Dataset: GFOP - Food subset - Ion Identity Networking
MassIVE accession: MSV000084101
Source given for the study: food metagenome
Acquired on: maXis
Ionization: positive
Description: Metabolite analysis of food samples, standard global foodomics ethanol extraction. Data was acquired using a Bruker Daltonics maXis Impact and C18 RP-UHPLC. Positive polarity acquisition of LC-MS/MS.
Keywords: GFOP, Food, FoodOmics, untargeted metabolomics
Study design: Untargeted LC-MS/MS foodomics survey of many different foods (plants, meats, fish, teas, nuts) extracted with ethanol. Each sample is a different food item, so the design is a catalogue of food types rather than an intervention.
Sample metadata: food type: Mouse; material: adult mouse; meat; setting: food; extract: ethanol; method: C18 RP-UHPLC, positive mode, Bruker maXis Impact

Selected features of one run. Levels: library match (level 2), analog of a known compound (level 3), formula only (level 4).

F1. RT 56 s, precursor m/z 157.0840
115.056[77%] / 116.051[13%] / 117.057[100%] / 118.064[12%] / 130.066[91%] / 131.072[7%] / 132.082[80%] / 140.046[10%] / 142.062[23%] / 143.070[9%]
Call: Unknown.

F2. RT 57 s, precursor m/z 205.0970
115.055[19%] "C9H7+ loss of C2H6N2O2" / 118.065[97%] "C8H8N+ loss of C3H5NO2" / 130.065[19%] "C9H8N+ indolylmethyl (quinolinium)" / 132.081[32%] "C9H10N+ loss of C2H3NO2" / 142.065[26%] "C10H8N+ loss of CH5NO2" / 143.073[52%] "C10H9N+•" / 144.080[48%] "C10H10N+ loss of CH3NO2" / 146.060[100%] "C9H8NO+ loss of C2H5NO" / 159.092[17%] "C10H11N2+ tryptophan immonium" / 170.060[19%] "C11H8NO+ loss of H2O + NH3"
Call: Level 2: Tryptophan | C11H12N2O2 | [M+H]+ | NC(Cc1c[nH]c2ccccc12)C(=O)O. (Indoles and derivatives)

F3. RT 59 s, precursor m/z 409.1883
144.081[5%] "C10H10N+" / 146.060[25%] "C9H8NO+" / 159.093[6%] "C10H11N2+" / 188.071[100%] "C11H10NO2+" / 189.074[13%] / 205.097[18%] "C11H13N2O2+" / 206.099[3%]
Call: Composition C22H25N4O4+; not identified further. Likely class: Indoles and derivatives. Estimated probability 0.99.
Possible structures for C11H12N2O2 [2M+H]+ (probability): Tryptophan, NC(Cc1c[nH]c2ccccc12)C(=O)O, p=0.30; other, p=0.70

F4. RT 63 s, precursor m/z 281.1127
88.041[7%] / 120.081[100%] "C8H10N+ phenylalanine immonium" / 121.085[11%] / 130.066[8%] "C9H8N+ loss of C4H9NO5" / 131.049[6%] "C9H7O+ loss of C4H10N2O4" / 166.086[12%] "C9H12NO2+ loss of C4H5NO3" / 172.075[7%] / 175.088[11%] / 182.059[7%] / 200.069[11%]
Call: Neutral formula C13H16N2O5 ([M+H]+); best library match Asp-Phe, SMILES NC(CC(=O)O)C(O)=NC(Cc1ccccc1)C(=O)O. No standard was run, so an isomer is possible. Class: Carboxylic acids and derivatives.

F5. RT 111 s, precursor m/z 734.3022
129.103[96%] "C6H13N2O+" / 130.106[8%] / 226.117[32%] / 244.128[38%] / 245.133[9%] / 355.160[20%] / 362.139[36%] / 363.138[9%] / 373.172[15%] / 734.303[100%] "C29H48N7O13S+ precursor"
Call: Ion C29H48N7O13S+, likely [M+H]+ of C29H47N7O13S; structure open. Estimated probability 0.94.

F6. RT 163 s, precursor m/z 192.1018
107.049[7%] "C7H7O+ loss of C4H7NO" / 107.074[17%] / 108.080[13%] "C7H10N+ loss of C4H4O2" / 134.060[35%] "C8H8NO+ loss of C3H6O" / 135.043[11%] / 135.060[9%] / 149.083[32%] "C9H11NO+•" / 150.092[59%] "C9H12NO+ loss of C2H2O" / 181.078[4%] / 192.101[100%] "C11H14NO2+ precursor"
Call: Composition C11H14NO2+; not identified further. Likely class: Pyridines and derivatives. Estimated probability 1.00.

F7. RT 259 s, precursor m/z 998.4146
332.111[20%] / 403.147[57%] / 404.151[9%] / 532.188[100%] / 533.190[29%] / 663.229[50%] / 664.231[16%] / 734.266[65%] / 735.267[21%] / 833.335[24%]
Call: Unknown.

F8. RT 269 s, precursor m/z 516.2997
126.022[100%] "C2H8NO3S+" / 159.117[26%] "C12H15+" / 161.131[24%] / 319.243[24%] "C24H31+ loss of C2H15NO7S" / 337.252[63%] "C24H33O+ loss of C2H13NO6S" / 338.254[19%] / 355.262[27%] / 462.268[63%] "C26H40NO4S+ loss of 3 H2O" / 463.269[21%] / 480.277[26%] "C26H42NO5S+ loss of 2 H2O"
Call: Ion C26H46NO7S+, likely [M+H]+ of C26H45NO7S; structure open. Likely class: Steroids and steroid derivatives. Estimated probability 0.98.
Possible structures for C26H45NO7S [M+H]+ (probability): taurohyocholic acid, CC(CCC(=O)NCCS(=O)(=O)O)C1CCC2C3C(O)C(O)C4CC(O)CCC4(C)C3CCC12C, p=0.30; CC(CCC(=O)NCCS(=O)(=O)O)C1CCC2C3(O)CCC4CC(O)CCC4(C)C3CC(O)C12C, p=0.05; CC(CCC(=O)NCCS(=O)(=O)O)C1CCC2C3CC(O)C4CC(O)CCC4(C)C3CC(O)C12C, p=0.03; other, p=0.62

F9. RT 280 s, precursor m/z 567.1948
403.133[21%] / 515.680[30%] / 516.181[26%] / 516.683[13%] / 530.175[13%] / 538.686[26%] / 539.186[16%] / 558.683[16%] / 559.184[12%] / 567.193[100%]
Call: No confident match or formula.

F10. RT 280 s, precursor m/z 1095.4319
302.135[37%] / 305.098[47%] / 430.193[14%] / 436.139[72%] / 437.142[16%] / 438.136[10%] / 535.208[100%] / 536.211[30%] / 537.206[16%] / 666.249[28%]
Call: No annotation.

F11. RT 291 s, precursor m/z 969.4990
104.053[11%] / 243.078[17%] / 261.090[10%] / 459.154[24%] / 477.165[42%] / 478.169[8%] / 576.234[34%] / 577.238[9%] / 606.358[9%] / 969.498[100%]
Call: Unknown.

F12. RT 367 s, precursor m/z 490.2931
86.098[6%] / 104.107[23%] "C5H14NO+" / 124.999[5%] "C2H6O4P+" / 184.072[100%] "C9H12O4+•" / 185.076[6%] / 490.297[12%] "C24H45NO7P+ precursor"
Call: [M+H]+ of LPC 16:3, C24H44NO7P (rule-based lipid annotation).
